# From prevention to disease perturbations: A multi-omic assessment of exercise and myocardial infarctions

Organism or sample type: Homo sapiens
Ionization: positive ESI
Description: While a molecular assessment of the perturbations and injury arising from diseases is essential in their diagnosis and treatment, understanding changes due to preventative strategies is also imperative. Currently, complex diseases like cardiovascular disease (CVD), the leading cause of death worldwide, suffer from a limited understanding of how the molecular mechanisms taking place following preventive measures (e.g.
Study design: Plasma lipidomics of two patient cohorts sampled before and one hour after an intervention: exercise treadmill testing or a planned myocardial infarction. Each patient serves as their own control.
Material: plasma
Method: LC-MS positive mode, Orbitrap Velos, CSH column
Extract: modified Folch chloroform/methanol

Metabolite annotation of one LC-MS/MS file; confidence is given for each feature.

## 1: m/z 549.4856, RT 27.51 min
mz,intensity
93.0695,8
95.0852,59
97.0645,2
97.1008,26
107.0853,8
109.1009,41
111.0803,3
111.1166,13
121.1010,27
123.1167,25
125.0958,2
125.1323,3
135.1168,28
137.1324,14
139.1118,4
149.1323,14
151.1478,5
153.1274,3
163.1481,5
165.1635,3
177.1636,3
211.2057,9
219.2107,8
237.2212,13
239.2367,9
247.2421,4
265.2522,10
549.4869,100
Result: The ion is C35H65O4+.
Annotated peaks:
- 93.0695 = C7H9+
- 95.0852 = C7H11+
- 97.1008 = C7H13+
- 107.0853 = C8H11+
- 109.1009 = C8H13+
- 111.0803 = C7H11O+
- 111.1166 = C8H15+
- 121.1010 = C9H13+
- 123.1167 = C9H15+
- 125.1323 = C9H17+
- 135.1168 = C10H15+
- 137.1324 = C10H17+
- 139.1118 = C9H15O+
- 149.1323 = C11H17+
- 151.1478 = C11H19+
- 153.1274 = C10H17O+
- 163.1481 = C12H19+
- 165.1635 = C12H21+
- 177.1636 = C13H21+
- 211.2057 = C14H27O+
- 219.2107 = C16H27+
- 237.2212 = C16H29O+
- 239.2367 = C16H31O+
- 247.2421 = C18H31+
- 265.2522 = C18H33O+
- 549.4869 = C35H65O4+ precursor

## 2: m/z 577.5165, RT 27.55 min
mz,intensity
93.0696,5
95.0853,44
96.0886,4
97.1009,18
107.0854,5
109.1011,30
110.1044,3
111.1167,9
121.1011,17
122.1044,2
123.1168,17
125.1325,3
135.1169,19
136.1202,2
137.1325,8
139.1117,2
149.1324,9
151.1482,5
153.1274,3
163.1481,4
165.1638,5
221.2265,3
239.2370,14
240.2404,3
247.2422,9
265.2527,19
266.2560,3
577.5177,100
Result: The ion is C37H69O4+.
Annotated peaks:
- 93.0696 = C7H9+
- 95.0853 = C7H11+
- 97.1009 = C7H13+
- 107.0854 = C8H11+
- 109.1011 = C8H13+
- 111.1167 = C8H15+
- 121.1011 = C9H13+
- 123.1168 = C9H15+
- 125.1325 = C9H17+
- 135.1169 = C10H15+
- 137.1325 = C10H17+
- 139.1117 = C9H15O+
- 149.1324 = C11H17+
- 151.1482 = C11H19+
- 153.1274 = C10H17O+
- 163.1481 = C12H19+
- 165.1638 = C12H21+
- 221.2265 = C16H29+
- 239.2370 = C16H31O+
- 247.2422 = C18H31+
- 265.2527 = C18H33O+
- 577.5177 = C37H69O4+ precursor

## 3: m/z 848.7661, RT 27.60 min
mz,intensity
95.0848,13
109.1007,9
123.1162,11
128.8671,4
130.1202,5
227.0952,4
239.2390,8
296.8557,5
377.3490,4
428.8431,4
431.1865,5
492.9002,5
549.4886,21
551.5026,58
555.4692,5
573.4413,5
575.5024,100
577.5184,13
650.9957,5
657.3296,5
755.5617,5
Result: [M+NH4]+ of TG 50:2, C53H98O6 (rule-based lipid annotation).
Annotated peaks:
- 95.0848 = C7H11+
- 109.1007 = C8H13+
- 123.1162 = C9H15+
- 549.4886 = C35H65O4+
- 551.5026 = C35H67O4+
- 575.5024 = C37H67O4+
- 577.5184 = C37H69O4+

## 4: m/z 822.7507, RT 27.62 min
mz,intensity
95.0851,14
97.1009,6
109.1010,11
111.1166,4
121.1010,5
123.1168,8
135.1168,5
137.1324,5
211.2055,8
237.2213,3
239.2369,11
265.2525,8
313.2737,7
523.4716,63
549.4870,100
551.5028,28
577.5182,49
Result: [M+NH4]+ of TG 48:1, C51H96O6 (rule-based lipid annotation).
Annotated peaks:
- 95.0851 = C7H11+
- 97.1009 = C7H13+
- 109.1010 = C8H13+
- 121.1010 = C9H13+
- 123.1168 = C9H15+
- 135.1168 = C10H15+
- 137.1324 = C10H17+
- 211.2055 = C14H27O+
- 239.2369 = C16H31O+
- 265.2525 = C18H33O+
- 313.2737 = C19H37O3+
- 523.4716 = C33H63O4+
- 549.4870 = C35H65O4+
- 551.5028 = C35H67O4+
- 577.5182 = C37H69O4+

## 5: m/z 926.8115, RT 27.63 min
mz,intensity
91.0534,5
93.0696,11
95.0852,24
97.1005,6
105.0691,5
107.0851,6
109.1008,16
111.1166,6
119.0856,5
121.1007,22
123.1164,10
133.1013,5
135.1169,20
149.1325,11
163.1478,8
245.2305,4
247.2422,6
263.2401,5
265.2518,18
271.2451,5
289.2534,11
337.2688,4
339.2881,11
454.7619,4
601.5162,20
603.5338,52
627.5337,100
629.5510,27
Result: triacylglycerol; TG 56:5; C59H104O6; [M+NH4]+.
Annotated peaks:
- 91.0534 = C7H7+
- 93.0696 = C7H9+
- 95.0852 = C7H11+
- 97.1005 = C7H13+
- 105.0691 = C8H9+
- 107.0851 = C8H11+
- 109.1008 = C8H13+
- 111.1166 = C8H15+
- 119.0856 = C9H11+
- 121.1007 = C9H13+
- 123.1164 = C9H15+
- 133.1013 = C10H13+
- 135.1169 = C10H15+
- 149.1325 = C11H17+
- 163.1478 = C12H19+
- 247.2422 = C18H31+
- 265.2518 = C18H33O+
- 339.2881 = C21H39O3+
- 601.5162 = C39H69O4+
- 603.5338 = C39H71O4+
- 627.5337 = C41H71O4+
- 629.5510 = C41H73O4+

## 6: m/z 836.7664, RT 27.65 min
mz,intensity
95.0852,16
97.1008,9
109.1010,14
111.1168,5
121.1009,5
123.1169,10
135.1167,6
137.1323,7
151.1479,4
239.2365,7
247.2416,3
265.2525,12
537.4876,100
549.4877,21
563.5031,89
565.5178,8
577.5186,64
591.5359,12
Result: triacylglycerol; TG 49:1; C52H98O6; [M+NH4]+.
Annotated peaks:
- 95.0852 = C7H11+
- 97.1008 = C7H13+
- 109.1010 = C8H13+
- 111.1168 = C8H15+
- 121.1009 = C9H13+
- 123.1169 = C9H15+
- 135.1167 = C10H15+
- 137.1323 = C10H17+
- 151.1479 = C11H19+
- 239.2365 = C16H31O+
- 265.2525 = C18H33O+
- 537.4876 = C34H65O4+
- 549.4877 = C35H65O4+
- 563.5031 = C36H67O4+
- 565.5178 = C36H69O4+
- 577.5186 = C37H69O4+
- 591.5359 = C38H71O4+

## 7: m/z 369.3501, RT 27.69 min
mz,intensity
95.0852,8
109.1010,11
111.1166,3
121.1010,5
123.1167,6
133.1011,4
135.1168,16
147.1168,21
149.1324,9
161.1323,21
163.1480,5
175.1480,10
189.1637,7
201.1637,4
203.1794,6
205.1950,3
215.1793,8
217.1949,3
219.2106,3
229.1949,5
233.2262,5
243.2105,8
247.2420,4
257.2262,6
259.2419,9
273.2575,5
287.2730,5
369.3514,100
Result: The ion is C27H45+.
Annotated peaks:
- 95.0852 = C7H11+
- 109.1010 = C8H13+
- 111.1166 = C8H15+
- 121.1010 = C9H13+
- 123.1167 = C9H15+
- 133.1011 = C10H13+
- 135.1168 = C10H15+
- 147.1168 = C11H15+
- 149.1324 = C11H17+
- 161.1323 = C12H17+
- 163.1480 = C12H19+
- 175.1480 = C13H19+
- 189.1637 = C14H21+
- 201.1637 = C15H21+
- 203.1794 = C15H23+
- 205.1950 = C15H25+
- 215.1793 = C16H23+
- 217.1949 = C16H25+
- 219.2106 = C16H27+
- 229.1949 = C17H25+
- 233.2262 = C17H29+
- 243.2105 = C18H27+
- 247.2420 = C18H31+
- 257.2262 = C19H29+
- 259.2419 = C19H31+
- 273.2575 = C20H33+ (C7H12 lost)
- 287.2730 = C21H35+ (C6H10 lost)
- 369.3514 = C27H45+ precursor

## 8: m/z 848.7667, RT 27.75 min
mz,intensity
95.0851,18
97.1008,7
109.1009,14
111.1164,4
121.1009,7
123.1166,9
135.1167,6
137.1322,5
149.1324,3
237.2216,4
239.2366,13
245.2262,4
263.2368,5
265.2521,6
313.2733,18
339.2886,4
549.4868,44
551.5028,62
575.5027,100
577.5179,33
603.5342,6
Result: triacylglycerol; TG 50:2; C53H98O6; [M+NH4]+.
Annotated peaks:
- 95.0851 = C7H11+
- 97.1008 = C7H13+
- 109.1009 = C8H13+
- 121.1009 = C9H13+
- 123.1166 = C9H15+
- 135.1167 = C10H15+
- 137.1322 = C10H17+
- 239.2366 = C16H31O+
- 245.2262 = C18H29+
- 263.2368 = C18H31O+
- 265.2521 = C18H33O+
- 313.2733 = C19H37O3+
- 549.4868 = C35H65O4+
- 551.5028 = C35H67O4+
- 575.5027 = C37H67O4+
- 577.5179 = C37H69O4+
- 603.5342 = C39H71O4+

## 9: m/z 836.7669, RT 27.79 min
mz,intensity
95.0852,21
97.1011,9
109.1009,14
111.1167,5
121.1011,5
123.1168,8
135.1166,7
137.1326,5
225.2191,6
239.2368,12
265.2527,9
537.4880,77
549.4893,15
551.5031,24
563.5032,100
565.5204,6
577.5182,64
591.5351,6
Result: [M+NH4]+ of TG 49:1, C52H98O6 (rule-based lipid annotation).
Annotated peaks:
- 95.0852 = C7H11+
- 97.1011 = C7H13+
- 109.1009 = C8H13+
- 111.1167 = C8H15+
- 121.1011 = C9H13+
- 123.1168 = C9H15+
- 135.1166 = C10H15+
- 137.1326 = C10H17+
- 239.2368 = C16H31O+
- 265.2527 = C18H33O+
- 537.4880 = C34H65O4+
- 551.5031 = C35H67O4+
- 563.5032 = C36H67O4+
- 577.5182 = C37H69O4+
- 591.5351 = C38H71O4+

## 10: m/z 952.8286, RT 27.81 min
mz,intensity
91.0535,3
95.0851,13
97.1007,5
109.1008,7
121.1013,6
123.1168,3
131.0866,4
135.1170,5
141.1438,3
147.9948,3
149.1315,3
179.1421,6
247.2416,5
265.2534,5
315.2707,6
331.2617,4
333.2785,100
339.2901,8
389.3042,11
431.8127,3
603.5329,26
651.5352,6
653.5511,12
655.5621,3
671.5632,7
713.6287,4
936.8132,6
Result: [M+NH4]+ of TG 58:6, C61H106O6 (rule-based lipid annotation).
Annotated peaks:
- 95.0851 = C7H11+
- 97.1007 = C7H13+
- 109.1008 = C8H13+
- 121.1013 = C9H13+
- 135.1170 = C10H15+
- 179.1421 = C12H19O+
- 247.2416 = C18H31+
- 331.2617 = C22H35O2+
- 333.2785 = C22H37O2+
- 339.2901 = C21H39O3+
- 389.3042 = C25H41O3+
- 603.5329 = C39H71O4+
- 651.5352 = C43H71O4+
- 653.5511 = C43H73O4+

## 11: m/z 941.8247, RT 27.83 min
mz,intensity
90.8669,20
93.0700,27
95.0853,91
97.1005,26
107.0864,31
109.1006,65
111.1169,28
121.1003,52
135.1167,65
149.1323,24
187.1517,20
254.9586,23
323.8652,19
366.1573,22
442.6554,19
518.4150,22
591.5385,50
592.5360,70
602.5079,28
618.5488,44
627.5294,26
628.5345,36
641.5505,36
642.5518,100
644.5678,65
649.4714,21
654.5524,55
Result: The ion is C59H109N2O6+. This ion alone may not settle the call.
Annotated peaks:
- 93.0700 = C7H9+
- 95.0853 = C7H11+
- 97.1005 = C7H13+
- 107.0864 = C8H11+
- 109.1006 = C8H13+
- 111.1169 = C8H15+
- 121.1003 = C9H13+
- 135.1167 = C10H15+
- 149.1323 = C11H17+
- 591.5385 = C41H69NO+•
- 627.5294 = C36H71N2O6+
- 641.5505 = C42H73O4+

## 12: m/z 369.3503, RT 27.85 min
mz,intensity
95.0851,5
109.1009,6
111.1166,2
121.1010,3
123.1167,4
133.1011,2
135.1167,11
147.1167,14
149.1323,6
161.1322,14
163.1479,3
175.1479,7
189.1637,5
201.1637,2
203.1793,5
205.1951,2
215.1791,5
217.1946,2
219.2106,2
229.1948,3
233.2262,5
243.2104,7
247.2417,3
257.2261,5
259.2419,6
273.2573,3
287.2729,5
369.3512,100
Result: The ion is C27H45+.
Annotated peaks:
- 95.0851 = C7H11+
- 109.1009 = C8H13+
- 111.1166 = C8H15+
- 121.1010 = C9H13+
- 123.1167 = C9H15+
- 133.1011 = C10H13+
- 135.1167 = C10H15+
- 147.1167 = C11H15+
- 149.1323 = C11H17+
- 161.1322 = C12H17+
- 163.1479 = C12H19+
- 175.1479 = C13H19+
- 189.1637 = C14H21+
- 201.1637 = C15H21+
- 203.1793 = C15H23+
- 205.1951 = C15H25+
- 215.1791 = C16H23+
- 217.1946 = C16H25+
- 219.2106 = C16H27+
- 229.1948 = C17H25+
- 233.2262 = C17H29+
- 243.2104 = C18H27+
- 247.2417 = C18H31+
- 257.2261 = C19H29+
- 259.2419 = C19H31+
- 273.2573 = C20H33+ (C7H12 lost)
- 287.2729 = C21H35+ (C6H10 lost)
- 369.3512 = C27H45+ precursor
